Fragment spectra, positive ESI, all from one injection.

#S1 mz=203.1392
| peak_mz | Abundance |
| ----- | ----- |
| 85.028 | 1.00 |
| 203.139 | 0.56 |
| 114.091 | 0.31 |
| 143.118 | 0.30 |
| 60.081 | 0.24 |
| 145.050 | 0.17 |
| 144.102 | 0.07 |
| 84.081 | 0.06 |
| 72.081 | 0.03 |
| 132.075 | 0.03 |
Fragments: 143.118 C7H15N2O+, 114.091 C6H12NO+, 85.028 C4H5O2+. Composition C9H19N2O3+; not identified further. Confidence 1.00. It comes off at 490 s.

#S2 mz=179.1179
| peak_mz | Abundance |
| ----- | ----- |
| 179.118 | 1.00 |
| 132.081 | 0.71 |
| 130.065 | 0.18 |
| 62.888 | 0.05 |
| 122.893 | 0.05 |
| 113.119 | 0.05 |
Composition C10H15N2O+; not identified further. Confidence 1.00. It comes off at 508 s.

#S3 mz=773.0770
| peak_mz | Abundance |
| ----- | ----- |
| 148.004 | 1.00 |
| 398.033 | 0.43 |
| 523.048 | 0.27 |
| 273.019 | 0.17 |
No annotation. It comes off at 512 s.

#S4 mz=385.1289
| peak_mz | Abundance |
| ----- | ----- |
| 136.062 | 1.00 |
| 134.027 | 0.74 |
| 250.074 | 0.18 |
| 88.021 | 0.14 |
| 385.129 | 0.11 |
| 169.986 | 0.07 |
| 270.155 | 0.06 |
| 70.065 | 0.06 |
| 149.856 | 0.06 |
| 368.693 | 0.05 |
[M+H]+ of C14H20N6O5S: S-adenosylhomocysteine, Nc1ncnc2c1ncn2C1OC(CSCCC(N)C(=O)O)C(O)C1O. Likely class: 5'-deoxyribonucleosides. Confidence 0.91. It comes off at 520 s.
Ranked candidates for C14H20N6O5S [M+H]+: S-adenosylhomocysteine, Nc1ncnc2c1ncn2C1OC(CSCCC(N)C(=O)O)C(O)C1O (91%) | other (9%)

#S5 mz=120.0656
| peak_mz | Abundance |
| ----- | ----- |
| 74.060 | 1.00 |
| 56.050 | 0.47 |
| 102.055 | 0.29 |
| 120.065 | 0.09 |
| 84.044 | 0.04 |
Fragment formulas: 102.055 C4H8NO2+, 74.060 C3H8NO+, 56.050 C3H6N+. Likely formula C4H9NO3 ([M+H]+, ion C4H10NO3+). Likely class: Carboxylic acids and derivatives. Confidence 1.00. It comes off at 522 s.
Ranked candidates for C4H9NO3 [M+H]+: threonine, CC(O)C(N)C(=O)O (16%) | other (84%)

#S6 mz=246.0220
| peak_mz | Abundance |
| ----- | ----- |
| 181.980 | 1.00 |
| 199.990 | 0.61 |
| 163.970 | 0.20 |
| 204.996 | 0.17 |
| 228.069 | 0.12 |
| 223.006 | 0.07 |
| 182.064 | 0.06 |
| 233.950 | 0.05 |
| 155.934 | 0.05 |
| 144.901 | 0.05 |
Unassigned. It comes off at 527 s.

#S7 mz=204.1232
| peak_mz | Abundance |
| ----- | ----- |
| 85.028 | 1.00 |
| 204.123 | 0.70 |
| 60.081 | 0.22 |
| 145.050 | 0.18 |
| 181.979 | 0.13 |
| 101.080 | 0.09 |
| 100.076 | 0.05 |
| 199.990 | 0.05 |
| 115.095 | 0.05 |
Fragment formulas: 145.050 C6H9O4+, 100.076 C5H10NO+, 85.028 C4H5O2+, 60.081 C3H10N+. Composition C9H18NO4+; not identified further. Confidence 1.00. It comes off at 533 s.

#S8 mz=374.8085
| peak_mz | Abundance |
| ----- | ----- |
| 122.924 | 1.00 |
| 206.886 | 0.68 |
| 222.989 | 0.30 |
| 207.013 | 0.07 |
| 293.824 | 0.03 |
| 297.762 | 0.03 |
Unknown. It comes off at 570 s.

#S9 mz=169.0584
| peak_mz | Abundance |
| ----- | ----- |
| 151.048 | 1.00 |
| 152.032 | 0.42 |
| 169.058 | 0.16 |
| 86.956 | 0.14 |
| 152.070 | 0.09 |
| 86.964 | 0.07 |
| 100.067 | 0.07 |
[M+Na]+ of C5H10N2O3: Glutamine, NC(=O)CCC(N)C(=O)O. Confidence 0.91. It comes off at 586 s.
Ranked candidates for C5H10N2O3 [M+Na]+: Glutamine, NC(=O)CCC(N)C(=O)O (91%) | other (9%)

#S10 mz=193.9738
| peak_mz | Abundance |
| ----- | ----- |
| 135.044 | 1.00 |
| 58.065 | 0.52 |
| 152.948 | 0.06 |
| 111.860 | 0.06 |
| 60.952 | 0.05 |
Unassigned. It comes off at 587 s.

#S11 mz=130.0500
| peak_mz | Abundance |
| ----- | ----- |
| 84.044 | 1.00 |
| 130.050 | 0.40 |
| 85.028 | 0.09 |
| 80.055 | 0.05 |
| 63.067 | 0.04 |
Fragments: 85.028 C4H5O2+, 84.044 C4H6NO+. Composition C5H8NO3+; not identified further. Confidence 1.00. It comes off at 600 s.
Ranked candidates: glutamic acid, NC(CCC(=O)O)C(=O)O as [M+H-H2O]+ (30%) | 2,4-dihydroxy-3-methyl-1,2-dihydropyrrol-5-one, CC1=C(O)C(=O)NC1O as [M+H]+ (3%) | other (67%)

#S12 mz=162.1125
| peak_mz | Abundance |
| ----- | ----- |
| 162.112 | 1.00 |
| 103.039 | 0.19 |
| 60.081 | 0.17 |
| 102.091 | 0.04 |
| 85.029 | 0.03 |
Composition C7H16NO3+; not identified further. Confidence 1.00. It comes off at 620 s.

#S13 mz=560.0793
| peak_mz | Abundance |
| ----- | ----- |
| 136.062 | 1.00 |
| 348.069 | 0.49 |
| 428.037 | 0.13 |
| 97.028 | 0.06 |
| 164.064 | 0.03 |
Main product ions: 428.037 C10H16N5O10P2+, 348.069 C9H19NO11P+, 136.062 C5H6N5+, 97.028 C5H5O2+. Adenosine 5'-diphosphoribose, Nc1ncnc2c1ncn2C1OC(COP(=O)(O)OP(=O)(O)OCC(O)C(O)C(O)C=O)C(O)C1O or a close isomer (C15H23N5O14P2, [M+H]+). Likely class: Purine nucleotides. Confidence 1.00. It comes off at 640 s.
Ranked candidates for C15H23N5O14P2 [M+H]+: Adenosine 5'-diphosphoribose, Nc1ncnc2c1ncn2C1OC(COP(=O)(O)OP(=O)(O)OCC2OC(O)C(O)C2O)C(O)C1O (13%) | other (87%)

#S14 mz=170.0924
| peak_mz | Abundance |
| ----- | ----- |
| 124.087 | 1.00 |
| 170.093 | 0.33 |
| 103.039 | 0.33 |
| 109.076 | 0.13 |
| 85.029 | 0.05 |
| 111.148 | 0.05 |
Likely formula C7H11N3O2 ([M+H]+, ion C7H12N3O2+). Likely class: Carboxylic acids and derivatives. Confidence 1.00. It comes off at 655 s.
Ranked candidates for C7H11N3O2 [M+H]+: 1-Methyl-L-histidine, Cn1cnc(CC(N)C(=O)O)c1 (30%) | other (70%)

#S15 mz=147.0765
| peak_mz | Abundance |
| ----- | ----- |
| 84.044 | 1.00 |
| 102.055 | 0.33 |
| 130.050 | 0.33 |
Neutral formula C5H10N2O3 ([M+H]+); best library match Glutamine, SMILES N=C(O)CCC(N)C(=O)O. It comes off at 656 s.

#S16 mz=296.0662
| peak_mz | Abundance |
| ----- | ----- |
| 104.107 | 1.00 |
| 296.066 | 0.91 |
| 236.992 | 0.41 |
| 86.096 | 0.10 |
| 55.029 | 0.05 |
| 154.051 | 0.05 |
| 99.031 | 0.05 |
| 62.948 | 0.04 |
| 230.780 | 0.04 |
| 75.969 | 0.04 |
[M+K]+ of C8H20NO6P: Glycero-3-phosphocholine, C[N+](C)(C)CCOP(=O)([O-])OCC(O)CO. Confidence 0.94. It comes off at 664 s.
Ranked candidates for C8H20NO6P [M+K]+: Glycero-3-phosphocholine, C[N+](C)(C)CCOP(=O)([O-])OCC(O)CO (94%) | other (6%)

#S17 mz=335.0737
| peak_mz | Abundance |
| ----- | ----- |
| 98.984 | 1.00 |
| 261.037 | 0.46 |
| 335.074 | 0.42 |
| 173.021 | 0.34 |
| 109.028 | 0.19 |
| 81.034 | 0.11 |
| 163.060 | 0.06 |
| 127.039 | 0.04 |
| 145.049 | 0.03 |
Main product ions: 261.037 C6H14O9P+, 173.021 C3H10O6P+, 109.028 C6H5O2+, 98.984 H4O4P+. Likely formula C9H19O11P ([M+H]+, ion C9H20O11P+). Confidence 1.00. It comes off at 664 s.
Ranked candidates for C9H19O11P [M+H]+: Glycerylphosphoinositol, O=P(O)(OCC(O)CO)OC1C(O)C(O)C(O)C(O)C1O (39%) | O=P(O)(OCC(O)CO)OC1OC(CO)C(O)C(O)C1O (4%) | O=P(O)(OC(CO)CO)OC1C(O)C(O)C(O)C(O)C1O (in silico) (3%) | other (54%)

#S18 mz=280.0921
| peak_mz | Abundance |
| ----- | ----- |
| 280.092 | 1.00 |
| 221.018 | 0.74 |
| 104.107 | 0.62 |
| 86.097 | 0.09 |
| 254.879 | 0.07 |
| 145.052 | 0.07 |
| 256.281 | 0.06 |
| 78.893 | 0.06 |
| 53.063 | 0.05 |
Assigned ions: 221.018 C5H11NaO6P+, 104.107 C5H14NO+, 86.097 C5H12N+. [M+Na]+ of C8H20NO6P: Glycero-3-phosphocholine, C[N+](C)(C)CCOP(=O)([O-])OCC(O)CO. Confidence 0.96. It comes off at 670 s.
Ranked candidates for C8H20NO6P [M+Na]+: Glycero-3-phosphocholine, C[N+](C)(C)CCOP(=O)([O-])OCC(O)CO (96%) | other (4%)

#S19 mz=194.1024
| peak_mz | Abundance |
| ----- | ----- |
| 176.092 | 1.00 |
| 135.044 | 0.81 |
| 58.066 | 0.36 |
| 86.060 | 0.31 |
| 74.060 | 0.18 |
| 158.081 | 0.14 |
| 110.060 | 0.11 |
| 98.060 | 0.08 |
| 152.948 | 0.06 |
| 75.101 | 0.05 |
Fragments: 176.092 C7H14NO4+, 86.060 C4H8NO+, 74.060 C3H8NO+, 58.066 C3H8N+. Likely formula C7H15NO5 ([M+H]+, ion C7H16NO5+). Likely class: Organooxygen compounds. Confidence 0.97. It comes off at 671 s.
Ranked candidates for C7H15NO5 [M+H]+: N-Methylglucosamine, CNC(C=O)C(O)C(O)C(O)CO (24%) | RefChem:934833, CNC1C(O)OC(CO)C(O)C1O (3%) | other (73%)

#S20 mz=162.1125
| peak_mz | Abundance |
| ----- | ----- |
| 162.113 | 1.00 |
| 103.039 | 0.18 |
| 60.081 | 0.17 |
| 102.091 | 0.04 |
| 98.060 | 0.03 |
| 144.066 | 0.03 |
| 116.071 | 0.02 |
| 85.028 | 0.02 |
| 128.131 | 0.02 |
Composition C7H16NO3+; not identified further. Confidence 1.00. It comes off at 678 s.

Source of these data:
MS platform: Q Exactive HF
Preparation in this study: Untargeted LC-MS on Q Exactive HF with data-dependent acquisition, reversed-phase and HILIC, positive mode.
Run type: pooled QC
Method: HILIC, positive mode, DDA
Dataset: Metabolomics Workbench ST001429 - GNPS MYC regulates ribosome biogenesis and mitochondrial gene expression programs through its interaction with Host Cell Factor-1
Tags: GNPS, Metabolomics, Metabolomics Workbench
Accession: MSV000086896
